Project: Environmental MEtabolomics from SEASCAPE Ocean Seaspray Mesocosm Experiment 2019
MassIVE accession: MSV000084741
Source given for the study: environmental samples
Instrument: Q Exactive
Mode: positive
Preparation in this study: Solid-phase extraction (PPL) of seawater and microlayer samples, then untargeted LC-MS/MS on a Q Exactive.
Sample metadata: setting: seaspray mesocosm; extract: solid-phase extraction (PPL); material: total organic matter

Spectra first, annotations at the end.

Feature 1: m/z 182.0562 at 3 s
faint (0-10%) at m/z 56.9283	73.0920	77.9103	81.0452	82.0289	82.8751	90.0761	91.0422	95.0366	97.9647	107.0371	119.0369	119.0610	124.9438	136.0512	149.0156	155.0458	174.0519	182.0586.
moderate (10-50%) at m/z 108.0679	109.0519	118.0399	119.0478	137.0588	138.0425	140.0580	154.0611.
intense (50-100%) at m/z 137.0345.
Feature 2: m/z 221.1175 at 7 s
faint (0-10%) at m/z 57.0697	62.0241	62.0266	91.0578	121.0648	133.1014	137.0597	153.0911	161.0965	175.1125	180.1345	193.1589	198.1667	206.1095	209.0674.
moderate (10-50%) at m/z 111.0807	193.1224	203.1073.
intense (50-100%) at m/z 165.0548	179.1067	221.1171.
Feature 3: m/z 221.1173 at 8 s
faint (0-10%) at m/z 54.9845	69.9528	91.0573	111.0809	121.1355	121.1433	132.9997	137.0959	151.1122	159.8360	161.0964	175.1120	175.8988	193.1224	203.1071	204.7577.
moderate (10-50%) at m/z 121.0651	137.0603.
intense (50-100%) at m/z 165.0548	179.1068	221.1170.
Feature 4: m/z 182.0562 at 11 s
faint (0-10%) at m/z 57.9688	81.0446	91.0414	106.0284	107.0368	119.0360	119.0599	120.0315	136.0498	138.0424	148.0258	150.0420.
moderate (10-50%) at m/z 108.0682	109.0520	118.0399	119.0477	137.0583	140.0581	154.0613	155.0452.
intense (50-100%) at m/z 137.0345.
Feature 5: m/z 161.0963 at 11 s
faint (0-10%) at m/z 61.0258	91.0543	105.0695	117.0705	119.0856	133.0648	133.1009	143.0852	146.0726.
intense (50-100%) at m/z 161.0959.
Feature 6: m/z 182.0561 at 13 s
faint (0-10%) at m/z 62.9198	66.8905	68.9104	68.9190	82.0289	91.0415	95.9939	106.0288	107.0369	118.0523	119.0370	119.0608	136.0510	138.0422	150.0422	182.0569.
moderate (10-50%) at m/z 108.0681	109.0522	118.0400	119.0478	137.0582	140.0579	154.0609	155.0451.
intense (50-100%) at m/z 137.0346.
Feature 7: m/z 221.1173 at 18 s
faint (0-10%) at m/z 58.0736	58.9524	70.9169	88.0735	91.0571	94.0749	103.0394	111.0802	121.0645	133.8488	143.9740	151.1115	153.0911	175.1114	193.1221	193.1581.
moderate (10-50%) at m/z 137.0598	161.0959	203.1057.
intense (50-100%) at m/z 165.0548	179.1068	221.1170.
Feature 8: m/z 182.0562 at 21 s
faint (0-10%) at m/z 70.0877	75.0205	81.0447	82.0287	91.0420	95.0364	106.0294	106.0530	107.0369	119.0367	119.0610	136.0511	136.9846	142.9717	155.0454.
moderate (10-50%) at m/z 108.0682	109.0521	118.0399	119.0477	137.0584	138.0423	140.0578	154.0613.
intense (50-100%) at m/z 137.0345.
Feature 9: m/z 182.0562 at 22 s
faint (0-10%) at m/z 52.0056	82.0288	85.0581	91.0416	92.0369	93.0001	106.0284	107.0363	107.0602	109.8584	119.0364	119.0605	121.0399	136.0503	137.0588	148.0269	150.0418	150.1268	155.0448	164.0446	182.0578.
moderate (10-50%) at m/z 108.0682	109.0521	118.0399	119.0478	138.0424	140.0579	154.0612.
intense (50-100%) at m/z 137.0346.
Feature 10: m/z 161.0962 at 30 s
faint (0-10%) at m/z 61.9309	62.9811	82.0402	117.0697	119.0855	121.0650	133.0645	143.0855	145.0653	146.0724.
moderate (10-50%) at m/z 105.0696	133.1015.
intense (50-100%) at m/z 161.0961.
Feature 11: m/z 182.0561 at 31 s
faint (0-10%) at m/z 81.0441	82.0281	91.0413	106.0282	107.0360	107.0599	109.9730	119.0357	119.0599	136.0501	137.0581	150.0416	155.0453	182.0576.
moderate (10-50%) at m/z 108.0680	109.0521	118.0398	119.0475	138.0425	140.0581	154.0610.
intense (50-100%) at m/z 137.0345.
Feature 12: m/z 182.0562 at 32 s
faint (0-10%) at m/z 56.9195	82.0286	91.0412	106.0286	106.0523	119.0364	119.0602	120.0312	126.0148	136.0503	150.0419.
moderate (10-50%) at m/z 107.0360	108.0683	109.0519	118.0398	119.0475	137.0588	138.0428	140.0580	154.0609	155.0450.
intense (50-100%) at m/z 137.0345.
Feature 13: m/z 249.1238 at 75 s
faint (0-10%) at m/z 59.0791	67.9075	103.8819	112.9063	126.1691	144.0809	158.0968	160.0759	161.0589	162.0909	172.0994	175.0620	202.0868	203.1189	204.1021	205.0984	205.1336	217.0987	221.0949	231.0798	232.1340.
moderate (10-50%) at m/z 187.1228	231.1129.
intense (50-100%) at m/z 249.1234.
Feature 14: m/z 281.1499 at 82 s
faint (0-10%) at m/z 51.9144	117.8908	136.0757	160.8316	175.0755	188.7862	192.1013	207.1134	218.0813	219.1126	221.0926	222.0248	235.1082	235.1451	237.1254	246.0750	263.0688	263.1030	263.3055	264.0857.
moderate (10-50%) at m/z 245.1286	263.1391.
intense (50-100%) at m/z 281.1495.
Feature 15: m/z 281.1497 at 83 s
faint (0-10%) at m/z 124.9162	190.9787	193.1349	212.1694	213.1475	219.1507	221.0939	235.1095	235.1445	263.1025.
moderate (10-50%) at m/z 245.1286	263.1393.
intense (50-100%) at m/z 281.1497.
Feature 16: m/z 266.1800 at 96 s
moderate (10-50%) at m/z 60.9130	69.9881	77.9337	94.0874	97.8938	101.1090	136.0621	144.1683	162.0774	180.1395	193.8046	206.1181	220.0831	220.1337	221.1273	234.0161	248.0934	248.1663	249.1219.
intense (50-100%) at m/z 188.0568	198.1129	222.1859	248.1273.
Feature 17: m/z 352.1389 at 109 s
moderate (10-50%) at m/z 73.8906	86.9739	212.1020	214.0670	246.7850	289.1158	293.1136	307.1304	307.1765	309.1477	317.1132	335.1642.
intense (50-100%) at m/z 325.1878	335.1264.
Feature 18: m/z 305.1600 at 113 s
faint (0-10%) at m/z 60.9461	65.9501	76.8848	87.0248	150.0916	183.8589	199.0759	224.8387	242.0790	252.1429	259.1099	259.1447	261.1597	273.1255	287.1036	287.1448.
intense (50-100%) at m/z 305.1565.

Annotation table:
1 (182.0562): C7H8N3O3+; most likely C7H7N3O3 as [M+H]+. No structure assigned. Likely class: Benzene and substituted derivatives.
Structure candidates for C7H7N3O3 [M+H]+, most likely first: N-(4-nitroanilino)formamide, O=CNNc1ccc([N+](=O)[O-])cc1: 5%; N-(2-nitroanilino)formamide, O=CNNc1ccccc1[N+](=O)[O-]: 5%; something else: 90%
Annotated peaks: 82.0289 C4H4NO+; 108.0679 C6H8N2+•; 109.0519 C6H7NO+•; 118.0399 C6H4N3+ (CH2O2 + H2O lost); 119.0478 C6H5N3+•; 136.0512 C6H6N3O+ (CH2O2 lost); 137.0345 C6H5N2O2+ (CH3NO lost); 137.0588 C6H7N3O+•; 138.0425 C6H6N2O2+•; 140.0580 C6H8N2O2+•; 154.0611 C6H8N3O2+ (CO lost); 155.0458 C6H7N2O3+ (HCN lost)
2 (221.1175): Ion formula C13H17O3+; adduct and structure open.
Annotated peaks: 57.0697 C4H9+; 111.0807 C7H11O+; 121.0648 C8H9O+; 133.1014 C10H13+ (C3H4O3 lost); 137.0597 C8H9O2+ (C5H8O lost); 153.0911 C9H13O2+ (C4H4O lost); 161.0965 C11H13O+ (C2H4O2 lost); 165.0548 C9H9O3+ (C4H8 lost); 179.1067 C11H15O2+ (C2H2O lost); 193.1224 C12H17O2+ (CO lost); 203.1073 C13H15O2+ (H2O lost); 221.1171 C13H17O3+ (precursor)
3 (221.1173): Ion formula C13H17O3+; adduct and structure open.
Annotated peaks: 111.0809 C7H11O+; 121.0651 C8H9O+; 137.0603 C8H9O2+ (C5H8O lost); 161.0964 C11H13O+ (C2H4O2 lost); 165.0548 C9H9O3+ (C4H8 lost); 179.1068 C11H15O2+ (C2H2O lost); 193.1224 C12H17O2+ (CO lost); 203.1071 C13H15O2+ (H2O lost); 221.1170 C13H17O3+ (precursor)
4 (182.0562): C7H8N3O3+; most likely C7H7N3O3 as [M+H]+. No structure assigned. Likely class: Benzene and substituted derivatives.
Structure candidates for C7H7N3O3 [M+H]+, most likely first: N-(4-nitroanilino)formamide, O=CNNc1ccc([N+](=O)[O-])cc1: 5%; N-(2-nitroanilino)formamide, O=CNNc1ccccc1[N+](=O)[O-]: 5%; something else: 90%
Annotated peaks: 106.0284 C6H4NO+ (CH4N2O2 lost); 108.0682 C6H8N2+•; 109.0520 C6H7NO+•; 118.0399 C6H4N3+ (CH2O2 + H2O lost); 119.0477 C6H5N3+•; 136.0498 C6H6N3O+ (CH2O2 lost); 137.0345 C6H5N2O2+ (CH3NO lost); 137.0583 C6H7N3O+•; 140.0581 C6H8N2O2+•; 154.0613 C6H8N3O2+ (CO lost); 155.0452 C6H7N2O3+ (HCN lost)
5 (161.0963): Ion formula C11H13O+; adduct and structure open.
Annotated peaks: 91.0543 C7H7+ (C4H6O lost); 105.0695 C8H9+ (C3H4O lost); 117.0705 C9H9+ (C2H4O lost); 119.0856 C9H11+ (C2H2O lost); 133.0648 C9H9O+ (C2H4 lost); 133.1009 C10H13+ (CO lost); 143.0852 C11H11+ (H2O lost); 146.0726 C10H10O+•; 161.0959 C11H13O+ (precursor)
6 (182.0561): C7H8N3O3+; most likely C7H7N3O3 as [M+H]+. No structure assigned. Likely class: Benzene and substituted derivatives. Confidence 0.97.
Structure candidates for C7H7N3O3 [M+H]+, most likely first: N-(4-nitroanilino)formamide, O=CNNc1ccc([N+](=O)[O-])cc1: 5%; N-(2-nitroanilino)formamide, O=CNNc1ccccc1[N+](=O)[O-]: 5%; something else: 90%
Annotated peaks: 106.0288 C6H4NO+ (CH4N2O2 lost); 108.0681 C6H8N2+•; 109.0522 C6H7NO+•; 118.0400 C6H4N3+ (CH2O2 + H2O lost); 119.0478 C6H5N3+•; 136.0510 C6H6N3O+ (CH2O2 lost); 137.0346 C6H5N2O2+ (CH3NO lost); 137.0582 C6H7N3O+•; 140.0579 C6H8N2O2+•; 154.0609 C6H8N3O2+ (CO lost); 155.0451 C6H7N2O3+ (HCN lost); 182.0569 C7H8N3O3+ (precursor)
7 (221.1173): Ion formula C13H17O3+; adduct and structure open. Confidence 1.00.
Annotated peaks: 111.0802 C7H11O+; 121.0645 C8H9O+; 137.0598 C8H9O2+ (C5H8O lost); 153.0911 C9H13O2+ (C4H4O lost); 161.0959 C11H13O+ (C2H4O2 lost); 165.0548 C9H9O3+ (C4H8 lost); 175.1114 C12H15O+ (CH2O2 lost); 179.1068 C11H15O2+ (C2H2O lost); 193.1221 C12H17O2+ (CO lost); 203.1057 C13H15O2+ (H2O lost); 221.1170 C13H17O3+ (precursor)
8 (182.0562): C7H8N3O3+; most likely C7H7N3O3 as [M+H]+. No structure assigned. Likely class: Benzene and substituted derivatives. Confidence 0.97.
Structure candidates for C7H7N3O3 [M+H]+, most likely first: N-(4-nitroanilino)formamide, O=CNNc1ccc([N+](=O)[O-])cc1: 5%; N-(2-nitroanilino)formamide, O=CNNc1ccccc1[N+](=O)[O-]: 5%; something else: 90%
Annotated peaks: 108.0682 C6H8N2+•; 109.0521 C6H7NO+•; 118.0399 C6H4N3+ (CH2O2 + H2O lost); 119.0477 C6H5N3+•; 136.0511 C6H6N3O+ (CH2O2 lost); 137.0345 C6H5N2O2+ (CH3NO lost); 137.0584 C6H7N3O+•; 138.0423 C6H6N2O2+•; 140.0578 C6H8N2O2+•; 154.0613 C6H8N3O2+ (CO lost); 155.0454 C6H7N2O3+ (HCN lost)
9 (182.0562): C7H8N3O3+; most likely C7H7N3O3 as [M+H]+. No structure assigned. Likely class: Benzene and substituted derivatives. Confidence 0.97.
Structure candidates for C7H7N3O3 [M+H]+, most likely first: N-(4-nitroanilino)formamide, O=CNNc1ccc([N+](=O)[O-])cc1: 5%; N-(2-nitroanilino)formamide, O=CNNc1ccccc1[N+](=O)[O-]: 5%; something else: 90%
Annotated peaks: 106.0284 C6H4NO+ (CH4N2O2 lost); 108.0682 C6H8N2+•; 109.0521 C6H7NO+•; 118.0399 C6H4N3+ (CH2O2 + H2O lost); 119.0478 C6H5N3+•; 121.0399 C6H5N2O+ (CH3NO2 lost); 136.0503 C6H6N3O+ (CH2O2 lost); 137.0346 C6H5N2O2+ (CH3NO lost); 138.0424 C6H6N2O2+•; 140.0579 C6H8N2O2+•; 154.0612 C6H8N3O2+ (CO lost); 155.0448 C6H7N2O3+ (HCN lost); 182.0578 C7H8N3O3+ (precursor)
10 (161.0962): Ion formula C11H13O+; adduct and structure open.
Annotated peaks: 105.0696 C8H9+ (C3H4O lost); 117.0697 C9H9+ (C2H4O lost); 119.0855 C9H11+ (C2H2O lost); 121.0650 C8H9O+ (C3H4 lost); 133.0645 C9H9O+ (C2H4 lost); 133.1015 C10H13+ (CO lost); 143.0855 C11H11+ (H2O lost); 145.0653 C10H9O+ (CH4 lost); 146.0724 C10H10O+•; 161.0961 C11H13O+ (precursor)
11 (182.0561): C7H8N3O3+; most likely C7H7N3O3 as [M+H]+. No structure assigned. Likely class: Benzene and substituted derivatives.
Structure candidates for C7H7N3O3 [M+H]+, most likely first: N-(4-nitroanilino)formamide, O=CNNc1ccc([N+](=O)[O-])cc1: 5%; N-(2-nitroanilino)formamide, O=CNNc1ccccc1[N+](=O)[O-]: 5%; something else: 90%
Annotated peaks: 106.0282 C6H4NO+ (CH4N2O2 lost); 108.0680 C6H8N2+•; 109.0521 C6H7NO+•; 118.0398 C6H4N3+ (CH2O2 + H2O lost); 119.0475 C6H5N3+•; 136.0501 C6H6N3O+ (CH2O2 lost); 137.0345 C6H5N2O2+ (CH3NO lost); 138.0425 C6H6N2O2+•; 140.0581 C6H8N2O2+•; 154.0610 C6H8N3O2+ (CO lost); 155.0453 C6H7N2O3+ (HCN lost); 182.0576 C7H8N3O3+ (precursor)
12 (182.0562): C7H8N3O3+; most likely C7H7N3O3 as [M+H]+. No structure assigned. Likely class: Benzene and substituted derivatives.
Structure candidates for C7H7N3O3 [M+H]+, most likely first: N-(4-nitroanilino)formamide, O=CNNc1ccc([N+](=O)[O-])cc1: 5%; N-(2-nitroanilino)formamide, O=CNNc1ccccc1[N+](=O)[O-]: 5%; something else: 90%
Annotated peaks: 82.0286 C4H4NO+; 106.0286 C6H4NO+ (CH4N2O2 lost); 107.0360 C6H5NO+•; 108.0683 C6H8N2+•; 109.0519 C6H7NO+•; 118.0398 C6H4N3+ (CH2O2 + H2O lost); 119.0475 C6H5N3+•; 136.0503 C6H6N3O+ (CH2O2 lost); 137.0345 C6H5N2O2+ (CH3NO lost); 137.0588 C6H7N3O+•; 138.0428 C6H6N2O2+•; 140.0580 C6H8N2O2+•; 154.0609 C6H8N3O2+ (CO lost); 155.0450 C6H7N2O3+ (HCN lost)
13 (249.1238): Ion formula C13H17N2O3+; adduct and structure open. Confidence 1.00.
Annotated peaks: 144.0809 C10H10N+; 158.0968 C11H12N+ (C2H5NO3 lost); 161.0589 C10H9O2+ (C3H8N2O lost); 187.1228 C12H15N2+ (CH2O3 lost); 202.0868 C12H12NO2+ (CH5NO lost); 204.1021 C12H14NO2+ (CH3NO lost); 231.1129 C13H15N2O2+ (H2O lost); 249.1234 C13H17N2O3+ (precursor)
14 (281.1499): Ion formula C14H21N2O4+; adduct and structure open. Confidence 0.99.
Structure candidates for C14H20N2O4 [M+H]+, most likely first: NCCCC(NC(Cc1ccccc1)C(=O)O)C(=O)O: 16%; 2,5-bis(propylamino)terephthalic acid, CCCNc1cc(C(=O)O)c(NCCC)cc1C(=O)O: 9%; something else: 75%
Annotated peaks: 136.0757 C8H10NO+; 175.0755 C11H11O2+; 207.1134 C11H15N2O2+ (C3H6O2 lost); 219.1126 C12H15N2O2+ (C2H6O2 lost); 235.1082 C12H15N2O3+ (C2H6O lost); 245.1286 C14H17N2O2+ (2 H2O lost); 263.1391 C14H19N2O3+ (H2O lost); 281.1495 C14H21N2O4+ (precursor)
15 (281.1497): Ion formula C14H21N2O4+; adduct and structure open.
Structure candidates for C14H20N2O4 [M+H]+, most likely first: NCCCC(NC(Cc1ccccc1)C(=O)O)C(=O)O: 16%; 2,5-bis(propylamino)terephthalic acid, CCCNc1cc(C(=O)O)c(NCCC)cc1C(=O)O: 9%; something else: 75%
Annotated peaks: 235.1445 C13H19N2O2+ (CH2O2 lost); 245.1286 C14H17N2O2+ (2 H2O lost); 263.1393 C14H19N2O3+ (H2O lost); 281.1497 C14H21N2O4+ (precursor)
16 (266.1800): Unknown.
17 (352.1389): Unknown.
18 (305.1600): Not annotated.
